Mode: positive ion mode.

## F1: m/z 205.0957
{"mz": [118.0645, 130.0631, 142.9637, 144.0786, 145.0470, 146.0594, 146.0882, 154.9966, 155.0590, 159.0890, 170.0566, 188.0685, 189.0695, 195.0108], "intensity": [0.04, 0.10, 0.04, 0.12, 0.05, 0.18, 0.05, 0.05, 0.04, 0.11, 0.05, 1.00, 0.04, 0.04], "ion": ["C8H8N+ (C3H5NO2 lost)", "", "", "", "", "C9H8NO+ (C2H5NO lost)", "", "", "", "", "", "", "", ""]}
Annotation: Neutral formula C11H12N2O2 ([M+H]+); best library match Tryptophan, SMILES NC(Cc1c[nH]c2ccccc12)C(=O)O. Alternative with the same formula: O=C(O)CNCc1c[nH]c2ccccc12. Compound class: Organoheterocyclic compounds > Indoles and derivatives. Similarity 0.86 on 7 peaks. Retention time: 2.1 min.

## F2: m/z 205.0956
{"mz": [118.0635, 130.0620, 139.0533, 142.0650, 143.0759, 144.0808, 145.0818, 146.0585, 147.0643, 159.0950, 170.0577, 188.0700, 189.0714, 205.0951], "intensity": [0.27, 0.08, 0.07, 0.06, 0.07, 0.07, 0.09, 0.29, 0.10, 0.09, 0.07, 1.00, 0.10, 0.33], "ion": ["", "", "", "C10H8N+ (CH5NO2 lost)", "", "C10H10N+ (CH3NO2 lost)", "", "", "", "", "", "C11H10NO2+ (NH3 lost)", "", "C11H13N2O2+ (precursor)"]}
Annotation: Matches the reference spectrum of Tryptophan. Formula C11H12N2O2, ion [M+H]+, structure NC(Cc1c[nH]c2ccccc12)C(=O)O. The isomer O=C(O)CNCc1c[nH]c2ccccc12 fits about as well. (Indoles and derivatives). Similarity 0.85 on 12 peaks. Retention time: 2.1 min.

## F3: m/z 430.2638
{"mz": [87.0431, 88.0464, 89.0586, 133.0829, 166.0866, 177.1137, 188.1029, 263.1457, 389.6821, 413.0447, 413.2364, 414.2436, 428.2657, 430.2653], "intensity": [1.00, 0.06, 0.28, 0.14, 0.04, 0.06, 0.05, 0.05, 0.06, 0.05, 0.46, 0.15, 0.05, 0.45], "ion": ["C4H7O2+", "", "C4H9O2+", "", "", "", "", "", "", "", "C18H37O10+ (NH3 lost)", "", "", "C18H40NO10+ (precursor)"]}
Annotation: Ion C18H40NO10+, likely [M+NH4]+ of C18H36O10; structure open. Confidence 0.95. Retention time: 3.1 min.
Structure candidates for C18H36O10 [M+NH4]+, most likely first: CC(=O)OCCOCCOCCOCCOCCOCCOCCOCCO (in silico): 0.20 | something else: 0.80

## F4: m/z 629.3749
{"mz": [89.0581, 133.0842, 177.1116, 197.1178, 215.1263, 216.1283, 259.1511, 260.1539, 303.1797, 347.2072, 391.2328, 435.2604, 611.3625, 629.3730], "intensity": [0.11, 0.16, 0.11, 0.05, 1.00, 0.09, 0.11, 0.05, 0.17, 0.05, 0.05, 0.06, 0.34, 0.17], "ion": ["", "", "", "C11H17O3+", "C11H19O4+", "", "", "", "C15H27O6+", "C17H31O7+", "C19H35O8+", "C21H39O9+ (C8H18O5 lost)", "C29H55O13+ (H2O lost)", "C29H57O14+ (precursor)"]}
Annotation: Ion C29H57O14+, likely [M+H]+ of C29H56O14; structure open. Confidence 0.96. Retention time: 4.1 min.
Structure candidates for C29H56O14 [M+H]+, most likely first: O=C(O)CCCCCCCC(=O)OCCOCCOCCOCCOCCOCCOCCOCCOCCOCCO (in silico): 0.20 | something else: 0.80

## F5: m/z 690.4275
{"mz": [89.0585, 133.0841, 197.1157, 215.1265, 216.1298, 241.1394, 259.1540, 303.1772, 304.1921, 347.2077, 391.2318, 655.3864, 673.4008, 690.4266], "intensity": [0.07, 0.06, 0.04, 0.50, 0.06, 0.03, 0.08, 0.06, 0.03, 0.05, 0.04, 0.05, 0.16, 1.00], "ion": ["C4H9O2+", "", "C11H17O3+", "C11H19O4+", "", "", "C13H23O5+", "", "", "", "", "C31H59O14+ (H2O + NH3 lost)", "C31H61O15+ (NH3 lost)", "C31H64NO15+ (precursor)"]}
Annotation: Ion C31H64NO15+, likely [M+NH4]+ of C31H60O15; structure open. Confidence 0.91. Retention time: 4.1 min.
Structure candidates for C31H60O15 [M+NH4]+, most likely first: O=C(O)CCCCCCCC(=O)OCCOCCOCCOCCOCCOCCOCCOCCOCCOCCOCCO (in silico): 0.19 | something else: 0.81

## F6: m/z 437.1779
{"mz": [91.0510, 117.0685, 142.0777, 147.1150, 175.1095, 176.1107, 235.1321, 300.1517, 301.1489, 317.1346, 377.1548, 378.1613, 379.1609, 437.1766], "intensity": [0.03, 0.02, 0.02, 0.02, 0.07, 0.03, 0.16, 0.02, 0.02, 0.05, 0.19, 0.08, 0.02, 1.00], "ion": ["", "", "C11H10+•", "", "C10H16NaO+", "", "C14H19O3+", "", "C11H25O9+ (C9H5Na lost)", "C16H22NaO5+ (C4H8O4 lost)", "C18H26NaO7+ (C2H4O2 lost)", "", "", "C20H30NaO9+ (precursor)"]}
Annotation: Ion C20H30NaO9+, likely [M+Na]+ of C20H30O9; structure open. Class: Carboxylic acids and derivatives. Confidence 0.94. Retention time: 4.4 min.
Structure candidates for C20H30O9 [M+Na]+, most likely first: C=C(CCOC(C)=O)CC1CC(OC(C)=O)C(OC(C)=O)C(CCOC(C)=O)O1: 0.11 | CC(=O)OC(C)CC(CC(CC1CC2CC(CC(=O)O2)O1)OC(C)=O)OC(C)=O (in silico): 0.09 | CC(=O)OC(C)CC(CC(CC1CC(OC(C)=O)C=CO1)OC(C)=O)OC(C)=O (in silico): 0.05 | C=CC(CC(COC(C)=O)OC(C)=O)OC(C=C)CC(COC(C)=O)OC(C)=O: 0.04 | something else: 0.71

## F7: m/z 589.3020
{"mz": [87.0414, 89.0590, 133.0821, 146.0939, 168.1064, 177.1093, 299.1335, 333.1844, 346.1885, 347.1931, 464.2168, 465.2231, 466.2296, 589.3024], "intensity": [0.14, 0.41, 0.32, 0.16, 0.18, 0.25, 0.15, 0.11, 0.31, 0.11, 0.61, 0.44, 0.25, 1.00], "ion": ["", "", "", "", "", "", "C12H19N4O5+", "C23H25O2+", "", "", "C26H30N3O5+ (C7H11NO lost)", "C26H31N3O5+•", "", "C33H41N4O6+ (precursor)"]}
Annotation: Ion C33H41N4O6+, likely [M+H]+ of C33H40N4O6; structure open. Class: Tetrapyrroles and derivatives. Confidence 0.93. Retention time: 4.4 min.

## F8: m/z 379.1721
{"mz": [93.0683, 99.0780, 121.1004, 133.1021, 135.1122, 139.1090, 177.1245, 237.1448, 241.1427, 301.1656, 302.1677, 319.1512, 321.1668, 379.1713], "intensity": [0.14, 0.04, 0.68, 0.04, 0.05, 0.04, 0.19, 0.18, 0.12, 0.41, 0.13, 0.37, 0.05, 1.00], "ion": ["", "", "C9H13+", "", "", "C7H16NaO+", "", "C12H22NaO3+ (C6H6O4 lost)", "C13H21O4+ (C5H7NaO3 lost)", "C15H25O6+ (C3H3NaO lost)", "", "C16H24NaO5+ (C2H4O2 lost)", "C16H26NaO5+ (C2H2O2 lost)", "C18H28NaO7+ (precursor)"]}
Annotation: Ion C18H28NaO7+, likely [M+Na]+ of C18H28O7; structure open. Class: Carboxylic acids and derivatives. Confidence 0.94. Retention time: 4.7 min.

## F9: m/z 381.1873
{"mz": [93.0664, 121.0984, 143.1036, 161.1320, 179.1400, 201.1242, 241.1405, 261.1440, 321.1237, 321.1664, 322.1647, 323.1496, 379.1708, 381.1871], "intensity": [0.01, 0.09, 0.01, 0.04, 0.02, 0.02, 0.02, 0.06, 0.02, 0.18, 0.02, 0.02, 0.03, 1.00], "ion": ["", "", "", "C12H17+", "C10H20NaO+", "C12H18NaO+ (C6H12O6 lost)", "C11H22NaO4+ (C7H8O3 lost)", "C14H22NaO3+ (C4H8O4 lost)", "", "C16H26NaO5+ (C2H4O2 lost)", "", "", "", "C18H30NaO7+ (precursor)"]}
Annotation: Ion C18H30NaO7+, likely [M+Na]+ of C18H30O7; structure open. Confidence 0.92. Retention time: 4.8 min.

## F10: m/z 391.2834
{"mz": [145.0991, 149.1303, 159.1152, 199.1457, 213.1615, 215.1766, 309.2559, 310.2597, 337.2508, 355.2619, 356.2656, 373.2726, 374.2757, 391.2829], "intensity": [0.17, 0.07, 0.06, 0.09, 0.06, 0.10, 0.73, 0.16, 0.21, 0.94, 0.19, 1.00, 0.30, 0.21], "ion": ["", "", "", "", "", "", "C23H33+ (CH6O4 lost)", "", "C24H33O+ (3 H2O lost)", "C24H35O2+ (2 H2O lost)", "", "C24H37O3+ (H2O lost)", "", "C24H39O4+ (precursor)"]}
Annotation: Level 2: 12-Ketolithocholic acid | C24H38O4 | [M+H]+ | CC(CCC(=O)O)C1CCC2C3CCC4CC(O)CCC4(C)C3CC(=O)C12C. (Lipids and lipid-like molecules > Steroids and steroid derivatives). Retention time: 5.2 min.

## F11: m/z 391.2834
{"mz": [145.0999, 149.1313, 159.1166, 199.1465, 213.1624, 215.1783, 309.2564, 310.2600, 337.2516, 355.2618, 356.2653, 373.2724, 374.2764, 391.2822], "intensity": [0.13, 0.07, 0.06, 0.09, 0.07, 0.07, 0.58, 0.12, 0.22, 0.83, 0.21, 1.00, 0.26, 0.25], "ion": ["C11H13+", "C11H17+", "", "C15H19+ (C9H20O4 lost)", "C16H21+ (C8H18O4 lost)", "C16H23+ (C8H16O4 lost)", "C23H33+ (CH6O4 lost)", "", "C24H33O+ (3 H2O lost)", "C24H35O2+ (2 H2O lost)", "", "C24H37O3+ (H2O lost)", "", "C24H39O4+ (precursor)"]}
Annotation: Neutral formula C24H38O4 ([M+H]+); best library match 12-Ketolithocholic acid, SMILES CC(CCC(=O)O)C1CCC2C3CCC4CC(O)CCC4(C)C3CC(=O)C12C. Stereochemistry is not determined. Class: Steroids and steroid derivatives. Retention time: 5.2 min.

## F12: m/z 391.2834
{"mz": [145.0996, 149.1305, 199.1464, 201.1605, 213.1627, 215.1776, 309.2558, 310.2611, 337.2507, 355.2624, 356.2679, 373.2719, 374.2771, 391.2835], "intensity": [0.19, 0.11, 0.10, 0.07, 0.08, 0.12, 0.70, 0.17, 0.22, 0.88, 0.27, 1.00, 0.22, 0.26], "ion": ["", "", "C15H19+ (C9H20O4 lost)", "", "C16H21+ (C8H18O4 lost)", "C16H23+ (C8H16O4 lost)", "C23H33+ (CH6O4 lost)", "", "C24H33O+ (3 H2O lost)", "C24H35O2+ (2 H2O lost)", "", "C24H37O3+ (H2O lost)", "", "C24H39O4+ (precursor)"]}
Annotation: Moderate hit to 12-Ketolithocholic acid, CC(CCC(=O)O)C1CCC2C3CCC4CC(O)CCC4(C)C3CC(=O)C12C; C24H38O4 as [M+H]+. The formula is firmer than the structure. Belongs to Lipids and lipid-like molecules > Steroids and steroid derivatives. Retention time: 5.2 min.

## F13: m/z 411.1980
{"mz": [91.0473, 93.0687, 95.0882, 107.0832, 121.0985, 149.1311, 150.1405, 173.1296, 291.1561, 349.1997, 351.1786, 352.1773, 409.2215, 411.1987], "intensity": [0.02, 0.02, 0.02, 0.02, 0.02, 0.12, 0.03, 0.03, 0.04, 0.05, 0.21, 0.02, 0.19, 1.00], "ion": ["", "C7H9+", "", "", "", "", "", "", "C15H24NaO4+ (C4H8O4 lost)", "C18H30NaO5+ (CH2O3 lost)", "", "", "", "C19H32NaO8+ (precursor)"]}
Annotation: Ion C19H32NaO8+, likely [M+Na]+ of C19H32O8; structure open. Class: Carboxylic acids and derivatives. Confidence 0.95. Retention time: 5.3 min.

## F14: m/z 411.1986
{"mz": [93.0708, 107.0854, 109.1018, 111.0768, 121.0999, 149.1312, 291.1558, 292.1642, 351.1755, 352.1860, 369.1408, 409.2202, 409.2670, 411.1968], "intensity": [0.01, 0.03, 0.02, 0.01, 0.02, 0.18, 0.05, 0.01, 0.10, 0.02, 0.01, 0.10, 0.01, 1.00], "ion": ["", "C8H11+", "C8H13+", "C5H12NaO+", "", "C11H17+", "C15H24NaO4+ (C4H8O4 lost)", "", "C17H28NaO6+ (C2H4O2 lost)", "", "", "", "", "C19H32NaO8+ (precursor)"]}
Annotation: Ion C19H32NaO8+, likely [M+Na]+ of C19H32O8; structure open. Class: Carboxylic acids and derivatives. Confidence 0.95. Retention time: 5.3 min.

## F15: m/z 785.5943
{"mz": [195.1357, 215.1776, 229.1937, 243.2096, 247.1677, 339.2672, 357.2777, 358.2806, 359.2863, 375.2886, 376.2914, 767.5851, 783.3399, 785.5949], "intensity": [0.04, 0.03, 0.03, 0.03, 0.04, 0.06, 1.00, 0.27, 0.04, 0.19, 0.03, 0.03, 0.03, 0.13], "ion": ["", "", "", "", "", "C24H35O+", "C24H37O2+", "", "", "C24H39O3+", "", "", "", "C48H81O8+ (precursor)"]}
Annotation: Composition C48H81O8+; not identified further. Class: Steroids and steroid derivatives. Confidence 1.00. Retention time: 5.5 min.
Structure candidates for C24H40O4 [2M+H]+, most likely first: ChenoDeoxyCholic acid, CC(CCC(=O)O)C1CCC2C3C(O)CC4CC(O)CCC4(C)C3CCC12C: 0.30 | Hyodeoxycholic acid, CC(CCC(=O)O)C1CCC2C3CC(O)C4CC(O)CCC4(C)C3CCC12C: 0.06 | something else: 0.64

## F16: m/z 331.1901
{"mz": [95.0830, 133.1012, 163.0719, 215.1027, 216.1098, 225.1273, 241.1242, 243.1395, 275.1282, 285.1843, 286.1935, 303.1947, 329.2319, 331.1891], "intensity": [0.08, 0.09, 0.09, 0.30, 0.09, 0.30, 0.08, 0.17, 0.09, 1.00, 0.11, 0.17, 0.08, 0.66], "ion": ["", "C10H13+ (C10H14O4 lost)", "", "", "", "C16H17O+ (C4H10O3 lost)", "", "", "C16H19O4+ (C4H8 lost)", "C19H25O2+ (CH2O2 lost)", "C19H26O2+•", "C19H27O3+ (CO lost)", "", "C20H27O4+ (precursor)"]}
Annotation: Composition C20H27O4+; not identified further. Class: Prenol lipids. Confidence 1.00. Retention time: 5.6 min.
Structure candidates for C20H26O4 [M+H]+, most likely first: Carnosol, CC(C)c1cc2c(c(O)c1O)C13CCCC(C)(C)C1CC2OC3=O: 0.11 | CC(C)c1cc(O)c2c(c1O)C1CC3C(C)(C)CCCC23C(=O)O1: 0.06 | CC(C)c1cc2c(c(O)c1O)C13CCCC(C)(COC1=O)C3CC2: 0.03 | something else: 0.80

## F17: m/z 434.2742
{"mz": [93.0681, 95.0843, 97.1001, 107.0831, 121.1004, 135.1171, 177.1625, 178.1658, 237.1833, 255.1944, 297.2024, 298.2025, 357.2272, 358.2265], "intensity": [0.18, 0.19, 0.10, 0.20, 0.49, 0.29, 1.00, 0.17, 0.36, 0.10, 0.91, 0.21, 0.88, 0.33], "ion": ["", "", "C7H13+", "", "C9H13+", "C10H15+", "C13H21+", "", "C15H25O2+ (C6H15NO6 lost)", "C15H27O3+ (C6H13NO5 lost)", "", "C16H28NO4+ (C5H12O4 lost)", "C19H33O6+ (C2H7NO2 lost)", ""]}
Annotation: Composition C21H40NO8+; not identified further. Class: Carboxylic acids and derivatives. Confidence 1.00. Retention time: 5.8 min.

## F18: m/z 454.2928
{"mz": [90.0638, 95.0837, 119.0841, 239.1819, 275.1974, 282.2761, 313.2715, 341.1546, 393.2391, 394.2517, 436.2776, 451.2304, 452.2380, 454.2943], "intensity": [0.12, 0.17, 0.15, 0.12, 0.19, 0.38, 0.93, 0.12, 0.20, 0.11, 0.29, 0.13, 0.45, 1.00], "ion": ["", "", "", "", "", "", "C19H37O3+ (C2H8NO4P lost)", "", "C19H38O6P+ (C2H7NO lost)", "", "", "", "", "C21H45NO7P+ (precursor)"]}
Annotation: Lipid: LPE 16:0 (C21H44NO7P, [M+H]+). The spectrum gives chain length, not branching or attachment site. Retention time: 5.9 min.

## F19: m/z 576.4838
{"mz": [199.1703, 200.1733, 227.1986, 228.2008, 255.2292, 559.4551, 576.4838], "intensity": [0.04, 0.02, 1.00, 0.12, 0.03, 0.04, 0.12], "ion": ["", "", "C14H27O2+", "", "", "", "C32H66NO7+ (precursor)"]}
Annotation: Composition C32H66NO7+; not identified further. Another ion of the same compound would help confirm this. Confidence 0.91. Retention time: 9.2 min.

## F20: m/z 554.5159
{"mz": [123.0897, 125.0693, 227.2103, 252.2629, 254.2310, 264.2668, 282.2769, 330.2691, 507.4971, 518.4894, 519.4888, 520.4981, 536.5026, 537.5096], "intensity": [0.11, 0.06, 0.07, 0.06, 0.12, 0.96, 0.09, 0.09, 0.06, 0.21, 0.14, 0.08, 1.00, 0.24], "ion": ["", "", "", "", "", "C18H34N+", "C18H36NO+", "", "", "C34H64NO2+ (2 H2O lost)", "", "", "C34H66NO3+ (H2O lost)", ""]}
Annotation: Ion C34H68NO4+, likely [M+H]+ of C34H67NO4; structure open. Class: Organooxygen compounds. Confidence 0.94. Retention time: 9.5 min.

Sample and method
Species: Homo sapiens
MS platform: maXis
Study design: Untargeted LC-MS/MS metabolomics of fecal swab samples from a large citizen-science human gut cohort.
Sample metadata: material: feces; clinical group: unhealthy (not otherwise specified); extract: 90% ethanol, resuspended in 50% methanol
Project: AmericanGut3K dataset
